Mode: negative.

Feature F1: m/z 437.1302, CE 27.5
347.0986 5 C14H19O10- loss of C3H6O3
317.0876 15 C13H17O9-
293.0882 48 C11H17O9-
161.0460 5 C6H9O5-
137.0242 4
131.0353 7 C5H7O4-
123.0455 5 C7H7O2-
119.0351 7 C4H7O4-
113.0245 21 C5H5O3-
111.0454 8 C6H7O2-
101.0245 100 C4H5O3-
89.0246 18 C3H5O3-
87.0089 4
85.0296 8 C4H5O2-
83.0502 5 C5H7O-
73.0295 25 C3H5O2-
71.0139 23 C3H3O2-
59.0139 40 C2H3O2-
-> Tentative composition C17H25O13-.

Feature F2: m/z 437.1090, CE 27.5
341.0880 12 C15H17O9- loss of C5H4O2
282.0698 4
281.0668 62 C13H13O7-
251.0562 39 C12H11O6-
221.0456 35 C11H9O5-
203.0355 7 C11H7O4-
180.0386 4
179.0351 75 C9H7O4-
177.0558 23 C10H9O3-
162.0281 5
161.0246 100 C9H5O3-
149.0611 10 C9H9O2-
135.0454 59 C8H7O2-
134.0380 5
133.0297 32 C8H5O2-
89.0245 5 C3H5O3-
71.0138 8 C3H3O2-
59.0138 17 C2H3O2-
-> Ion C20H21O11-, likely [M-H]- of C20H22O11; structure open.

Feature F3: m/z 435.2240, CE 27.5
435.2237 2 C20H35O10- (precursor)
303.2183 4
161.0459 1
119.0352 1
113.0248 2
101.0248 2
89.0248 2
73.0297 1
71.0140 2
61.9884 4
60.0172 2
59.0139 100 C2H3O2-
-> Formula only (level 4): ion C20H35O10-; adduct uncertain.

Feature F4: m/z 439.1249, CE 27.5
379.2336 4
357.0899 5
308.1216 5
307.1190 79 C16H19O6-
275.0929 11 C15H15O5-
231.1033 5 C14H15O3-
178.0273 20 C9H6O4-•
177.0194 7 C9H5O4-
135.0459 10 C8H7O2-
134.0376 100 C8H6O2-•
133.0297 7 C8H5O2-
112.9882 21 C4HO4-
103.0038 9 C3H3O4-
97.0660 7 C6H9O-
96.9602 20
87.0088 16 C3H3O3-
78.9592 12
59.0139 29 C2H3O2-
-> Ion C20H23O11-, likely [M-H]- of C20H24O11; structure open.

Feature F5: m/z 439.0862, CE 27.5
341.1091 4
179.0561 1
163.0403 2
163.0251 2
145.0619 1
119.0505 1
119.0351 1
113.0244 1
103.0039 1
101.0245 1
96.9697 100 H2O4P-
89.0245 3
78.9591 47 O3P-
71.0138 3
59.0138 5 C2H3O2-
-> Ion C12H24O15P-, likely [M-H]- of C12H25O15P; structure open.
Chance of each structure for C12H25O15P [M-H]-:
- O=P(O)(O)OC(O)C(O)C(O)C(O)C(O)COC1OC(CO)C(O)C(O)C1O (in silico), p=0.07
- O=P(O)(O)OCC(O)C(O)C(O)C(O)C(O)OCC1OC(O)C(O)C(O)C1O (in silico), p=0.03
- none of these, p=0.90

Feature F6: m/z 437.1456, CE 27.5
437.1456 100 C21H25O10- (precursor)
422.1218 4
259.0979 5 C15H15O4-
257.0818 5 C15H13O4-
244.0738 6 C14H12O4-•
243.0662 21 C14H11O4-
242.0586 17 C14H10O4-•
227.0719 2 C14H11O3-
225.0557 7 C14H9O3-
213.0563 3 C13H9O3-
189.0196 11
119.0351 3 C4H7O4-
113.0246 4 C5H5O3-
101.0246 7 C4H5O3-
89.0245 10 C3H5O3-
85.0296 2 C4H5O2-
71.0139 14 C3H3O2-
59.0139 36 C2H3O2-
-> Ion C21H25O10-, likely [M-H]- of C21H26O10; structure open.

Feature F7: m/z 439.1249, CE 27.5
439.1251 92 C20H23O11- (precursor)
234.9926 6
215.0715 14 C13H11O3-
171.0815 10 C12H11O-
164.0722 5
163.0403 100 C9H7O3-
145.0295 11 C9H5O2-
119.0504 94 C8H7O-
115.0039 6 C4H3O4-
113.0247 13 C5H5O3-
101.0246 15 C4H5O3-
96.9603 9
93.0344 6 C6H5O-
89.0245 17 C3H5O3-
85.0295 5 C4H5O2-
71.0139 24 C3H3O2-
69.0346 9 C4H5O-
59.0139 40 C2H3O2-
-> Ion C20H23O11-, likely [M-H]- of C20H24O11; structure open.

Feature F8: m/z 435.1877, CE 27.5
261.1348 2
179.0567 11 C6H11O6-
161.0457 4 C6H9O5-
149.0456 1
143.0348 3
131.0351 2
119.0352 14 C4H7O4-
113.0246 55 C5H5O3-
101.0246 13 C4H5O3-
95.0141 1
89.0245 34 C3H5O3-
87.0088 1
85.0297 3
83.0139 2
71.0139 22 C3H3O2-
69.0346 27 C4H5O-
60.0173 2
59.0138 100 C2H3O2-
-> Ion C19H31O11-, likely [M-H]- of C19H32O11; structure open.
Chance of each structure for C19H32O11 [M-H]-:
- CCC=CCCOC1OC(COC2OCC(O)(CO)C2O)C(O)C(O)C1OC(C)=O (in silico), p=0.16
- none of these, p=0.84

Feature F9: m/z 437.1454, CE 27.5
437.1454 38 C21H25O10- (precursor)
258.0851 7
257.0820 100 C15H13O4-
244.0749 5
243.0637 5
242.0586 44 C14H10O4-•
225.0555 12 C14H9O3-
213.0564 7 C13H9O3-
201.0195 7
190.0510 16
189.0195 33
119.0352 4 C4H7O4-
113.0246 7 C5H5O3-
101.0245 11 C4H5O3-
89.0246 15 C3H5O3-
71.0139 17 C3H3O2-
69.0825 7
59.0138 41 C2H3O2-
-> Ion C21H25O10-, likely [M-H]- of C21H26O10; structure open.

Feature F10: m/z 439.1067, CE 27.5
439.1069 67 C20H23O9S- (precursor)
421.0955 2
409.0964 10 C19H21O8S- loss of CH2O
394.0734 3
329.1397 4 C19H21O5-
326.1160 2
314.1164 7
311.0918 1
299.0922 2
269.0821 2
260.0367 1
177.1291 1
110.9759 12 CH3O4S-
96.9602 100 HO4S-
95.9524 2
79.9575 12
71.0140 2
59.0139 2
-> Ion C20H23O9S-, likely [M-H]- of C20H24O9S; structure open.
Chance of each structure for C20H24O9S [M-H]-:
- COc1cc(CC2COC(c3ccc(O)c(OC)c3)C2COS(=O)(=O)O)ccc1O (in silico), p=0.13
- COc1cc(C2c3cc(O)c(OC)cc3CC(CO)C2COS(=O)(=O)O)ccc1O, p=0.05
- none of these, p=0.82

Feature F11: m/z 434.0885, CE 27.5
434.0889 29 C23H16NO8- (precursor)
416.0777 93 C23H14NO7- loss of H2O
407.0781 34 C22H15O8- loss of HCN
363.0879 17 C21H15O6- loss of C2HNO2
283.0246 22
255.0294 19
243.0297 25 C13H7O5-
241.0508 19 C14H9O4-
227.0354 19 C13H7O4-
186.0197 54
184.0405 100 C11H6NO2-
164.0117 18
162.0197 41
161.0246 49 C9H5O3-
146.0250 75
125.0246 65 C6H5O3-
61.9884 17
59.0138 63 C2H3O2-
-> The ion is C23H16NO8-.

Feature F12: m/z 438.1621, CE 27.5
395.1558 5 C16H27O11- loss of HNCO
293.0883 79 C11H17O9-
191.0563 14 C7H11O6-
161.0242 12 C9H5O3-
149.0455 47 C5H9O5-
131.0353 35 C5H7O4-
125.0244 19 C6H5O3-
119.0352 6 C4H7O4-
113.0247 13 C5H5O3-
101.0609 64 C5H9O2-
101.0245 29 C4H5O3-
97.0297 9 C5H5O2-
89.0245 88 C3H5O3-
87.0086 5 C3H3O3-
85.0296 12 C4H5O2-
73.0295 12 C3H5O2-
71.0139 75 C3H3O2-
59.0138 100 C2H3O2-
-> Ion C17H28NO12-, likely [M+HCOO]- of C16H27NO10; structure open. Likely class: Organooxygen compounds.
Chance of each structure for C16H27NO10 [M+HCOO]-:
- CCC(C)(C#N)OC1OC(COC2OCC(O)C(O)C2O)C(O)C(O)C1O (in silico), p=0.14
- 6'-Apiosyllotaustralin, CCC(C)(C#N)OC1OC(COC2OC(CO)C(O)C2O)C(O)C(O)C1O, p=0.04
- CC(C)C(C#N)OC1OC(COC2OCC(O)C(O)C2O)C(O)C(O)C1O (in silico), p=0.03
- none of these, p=0.79

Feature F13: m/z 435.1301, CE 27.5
435.1314 6 C21H23O10- (precursor)
303.2175 8
282.0702 7
281.0668 100 C13H13O7-
154.0592 2
153.0559 70 C8H9O3-
137.0246 50 C7H5O3-
124.0484 2
123.0454 86 C7H7O2-
121.0296 2
113.0246 4 C5H5O3-
101.0245 7 C4H5O3-
93.0347 21 C6H5O-
85.0297 4 C4H5O2-
83.0139 2
73.0295 3
71.0139 8 C3H3O2-
59.0139 5 C2H3O2-
-> The ion is C21H23O10-. Likely class: Organooxygen compounds.

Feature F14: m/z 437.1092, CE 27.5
437.1078 8 C20H21O11- (precursor)
341.0878 11 C15H17O9- loss of C5H4O2
281.0669 5 C13H13O7-
251.0561 4
233.0453 3
221.0456 4 C11H9O5-
203.0352 14 C11H7O4-
179.0351 20 C9H7O4-
177.0559 3
162.0280 4
161.0246 100 C9H5O3-
135.0454 18 C8H7O2-
133.0297 35 C8H5O2-
113.0247 2
101.0245 2
89.0246 2
71.0138 4
59.0138 7 C2H3O2-
-> Ion C20H21O11-, likely [M-H]- of C20H22O11; structure open.

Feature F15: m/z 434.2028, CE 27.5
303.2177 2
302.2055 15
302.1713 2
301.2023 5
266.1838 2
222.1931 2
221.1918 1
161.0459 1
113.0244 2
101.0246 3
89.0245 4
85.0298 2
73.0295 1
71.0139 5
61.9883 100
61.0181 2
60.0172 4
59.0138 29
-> Unassigned.

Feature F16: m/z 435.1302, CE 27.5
435.1295 100 C21H23O10- (precursor)
274.0796 3
273.0771 40 C15H13O5-
255.0663 4 C15H11O4-
230.0901 5
229.0871 63 C14H13O3-
227.0711 2
211.0760 3 C14H11O2-
182.0224 2
151.0392 2
150.0323 9 C8H6O3-•
122.0376 35 C7H6O2-•
121.0296 18 C7H5O2-
107.0504 42 C7H7O-
101.0245 2
89.0245 3 C3H5O3-
71.0138 4 C3H3O2-
59.0139 16 C2H3O2-
-> Ion C21H23O10-, likely [M-H]- of C21H24O10; structure open. Likely class: Stilbenes.
Chance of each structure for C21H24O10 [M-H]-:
- O=C(O)c1c(O)cccc1CCc1ccc(O)c(OC2OC(CO)C(O)C(O)C2O)c1, p=0.20
- none of these, p=0.80

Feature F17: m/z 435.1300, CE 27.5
274.0802 9
273.0768 100 C15H13O5-
189.0557 2 C11H9O3-
179.0350 9 C9H7O4-
168.0384 3
167.0350 82 C8H7O4-
151.0040 3
149.0244 2 C8H5O3-
135.0454 1 C8H7O2-
125.0245 16 C6H5O3-
123.0453 30 C7H7O2-
119.0503 10 C8H7O-
93.0347 7 C6H5O-
83.0138 5 C4H3O2-
81.0346 12 C5H5O-
65.0032 1 C4HO-
59.0138 2
57.0345 2
-> C21H24O10, seen as [M-H]-. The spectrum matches Phloridzin, O=C(CCc1ccc(O)cc1)c1c(O)cc(O)cc1OC1OC(CO)C(O)C(O)C1O (MSI level 2). A positional isomer or stereoisomer could give the same spectrum. Class: Phenylpropanoids and polyketides / Flavonoids. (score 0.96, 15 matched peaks).

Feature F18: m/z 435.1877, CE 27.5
435.1869 66 C19H31O11- (precursor)
304.2221 1
303.2526 1
303.2180 15 C16H31O5-
200.1009 2
199.0978 29 C10H15O4-
181.0871 1
156.1112 4
155.1080 100 C9H15O2-
137.0973 9 C9H13O-
135.0816 1
101.0245 1
89.0245 2
73.0295 3
71.0137 2
59.0138 8 C2H3O2-
-> Ion C19H31O11-, likely [M-H]- of C19H32O11; structure open.

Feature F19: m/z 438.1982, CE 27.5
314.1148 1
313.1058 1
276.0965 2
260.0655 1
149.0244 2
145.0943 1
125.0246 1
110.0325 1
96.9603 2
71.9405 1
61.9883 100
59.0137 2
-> No annotation.

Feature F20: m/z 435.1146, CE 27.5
179.0564 68 C6H11O6-
161.0453 11 C6H9O5-
155.0358 3
149.0462 4
143.0351 9 C6H7O4-
131.0351 23 C5H7O4-
119.0352 53 C4H7O4-
113.0246 73 C5H5O3-
101.0246 37 C4H5O3-
99.0452 4 C5H7O2-
95.0141 5 C5H3O2-
89.0245 93 C3H5O3-
85.0297 7 C4H5O2-
83.0141 4
71.0139 53 C3H3O2-
69.0347 24 C4H5O-
59.0138 100 C2H3O2-
57.0344 4
-> Tentative composition C17H23O13-.

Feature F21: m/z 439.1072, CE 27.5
439.1069 56 C20H23O9S- (precursor)
421.0954 1
410.0987 1
409.0966 10 C19H21O8S- loss of CH2O
394.0732 4
329.1395 4
326.1159 2
315.1230 1
314.1162 8
311.0927 1
299.0919 2
269.0822 3
110.9759 12 CH3O4S-
96.9602 100 HO4S-
95.9525 2
79.9575 11
-> Ion C20H23O9S-, likely [M-H]- of C20H24O9S; structure open.
Chance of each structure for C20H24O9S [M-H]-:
- COc1cc(CC2COC(c3ccc(O)c(OC)c3)C2COS(=O)(=O)O)ccc1O (in silico), p=0.13
- COc1cc(C2c3cc(O)c(OC)cc3CC(CO)C2COS(=O)(=O)O)ccc1O, p=0.05
- none of these, p=0.82

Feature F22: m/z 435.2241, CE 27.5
435.2239 100 C20H35O10- (precursor)
303.2176 13 C16H31O5-
273.1713 4 C14H25O5-
256.1634 3
255.1604 35 C14H23O4-
163.1490 4 C12H19-
155.1080 4 C9H15O2-
119.0352 9 C4H7O4-
113.0246 9 C5H5O3-
101.0246 17 C4H5O3-
95.0141 2
89.0245 23 C3H5O3-
85.0295 6 C4H5O2-
83.0503 34 C5H7O-
83.0139 2 C4H3O2-
73.0295 2 C3H5O2-
71.0139 25 C3H3O2-
59.0139 59 C2H3O2-
-> Ion C20H35O10-, likely [M-H]- of C20H36O10; structure open.

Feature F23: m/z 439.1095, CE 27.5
329.2873 5
163.0251 100 C5H7O6-
145.0623 8
145.0141 23 C5H5O5-
130.9987 7 C4H3O5-
103.0039 42 C3H3O4-
101.0242 8 C4H5O3-
72.9931 19 C2HO3-
59.0139 55 C2H3O2-
53.9347 4
-> Tentative composition C16H23O14-.

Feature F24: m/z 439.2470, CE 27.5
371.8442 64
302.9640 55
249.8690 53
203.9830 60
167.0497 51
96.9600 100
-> Unknown.

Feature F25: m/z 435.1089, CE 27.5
435.1088 100 C24H19O8- (precursor)
420.0844 4 C23H16O8-•
376.0939 9 C22H16O6-•
375.0875 15 C22H15O6- loss of C2H4O2
365.0492 3
362.0742 5
361.0718 36 C21H13O6- loss of C3H6O2
359.0938 4 C22H15O5- loss of C2H4O3
359.0181 3
351.0154 3
347.0547 7
346.0489 7
335.0550 2 C19H11O6-
334.0455 5
333.0408 25
321.0407 7
320.0339 5
264.0424 5
-> The ion is C24H19O8-.

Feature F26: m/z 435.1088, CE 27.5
435.1108 37 C24H19O8- (precursor)
342.0705 10
341.0667 100 C18H13O7- loss of C6H6O
273.0771 10 C15H13O5-
231.0300 11 C12H7O5-
229.0871 13 C14H13O3-
219.0299 14 C11H7O5-
217.0144 35
216.0066 9
191.0352 10 C10H7O4-
190.0271 14 C10H6O4-•
189.0195 53
177.0194 26 C9H5O4-
123.0454 16 C7H7O2-
122.0376 8
109.0296 18 C6H5O2-
107.0503 9 C7H7O-
93.0347 10 C6H5O-
-> Ion C24H19O8-, likely [M-H]- of C24H20O8; structure open. Likely class: Flavonoids.
Chance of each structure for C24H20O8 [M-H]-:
- O=C1CC(c2ccc(O)cc2)c2c(O)cc3c(c2O1)CC(O)C(c1ccc(O)c(O)c1)O3 (in silico), p=0.09
- O=C1CC(c2ccc(O)cc2)c2c(cc(O)c3c2OC(c2ccc(O)c(O)c2)C(O)C3)O1, p=0.08
- none of these, p=0.83

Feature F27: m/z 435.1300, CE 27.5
435.1310 6 C21H23O10- (precursor)
345.0981 24 C18H17O7- loss of C3H6O3
316.0910 9
315.0876 100 C17H15O6-
273.0771 9 C15H13O5- (piece *c1c(O)cc(O)c(C(=O)CCc2ccc(O)cc2)c1O)
209.0455 16 C10H9O5-
179.0351 9 C9H7O4-
167.0351 51 C8H7O4-
165.0559 9 C9H9O3-
137.0609 13 C8H9O2-
125.0246 23 C6H5O3-
123.0454 17 C7H7O2-
119.0504 8 C8H7O- (piece *CCc1ccc(O)cc1)
99.0451 6 C5H7O2-
97.0296 5 C5H5O2-
95.0503 11 C6H7O-
93.0347 5 C6H5O- (piece *c1ccc(O)cc1)
81.0346 11 C5H5O-
-> Putatively Nothofagin (C21H24O10, [M-H]-): O=C(CCc1ccc(O)cc1)c1c(O)cc(O)c(C2OC(CO)C(O)C(O)C2O)c1O. (Linear 1,3-diarylpropanoids).

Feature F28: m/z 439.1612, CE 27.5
439.1610 100 C21H27O10- (precursor)
424.1374 6 C20H24O10-•
291.0875 5 C15H15O6-
263.0924 30 C14H15O5-
262.0837 4
261.0767 12 C14H13O5-
245.0821 20 C14H13O4-
231.0668 3 C13H11O4-
229.0872 9 C14H13O3-
203.0351 43 C11H7O4-
191.0350 5 C10H7O4-
190.0272 20 C10H6O4-•
189.0193 15
163.0401 9 C9H7O3-
161.0247 5 C9H5O3-
119.0503 8 C8H7O-
71.0137 3 C3H3O2-
59.0138 6 C2H3O2-
-> Tentative composition C21H27O10-.

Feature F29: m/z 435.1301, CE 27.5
299.0775 10
255.1605 5
191.0352 4
162.0281 2
161.0246 45 C9H5O3-
151.0402 10 C8H7O3-
138.0281 3
137.0246 100 C7H5O3-
135.0454 36 C8H7O2-
125.0246 10 C6H5O3-
123.0452 2
109.0295 5 C6H5O2-
93.0348 2 C6H5O-
89.0245 2
83.0139 5 C4H3O2-
71.0139 3
59.0138 7
57.0345 2
-> Level 3: related to the [M-H]- ion of Eriodictyol-7-O-glucoside, O=C1CC(c2ccc(O)c(O)c2)Oc2cc(OC3OC(CO)C(O)C(O)C3O)cc(O)c21, with +H2 -O (-13.9793 Da). Formula C21H24O10, [M-H]-. The link is tentative. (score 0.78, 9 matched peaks).

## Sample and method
Organism listed for the study: Clematis chinensis
Instrument: Q Exactive
Data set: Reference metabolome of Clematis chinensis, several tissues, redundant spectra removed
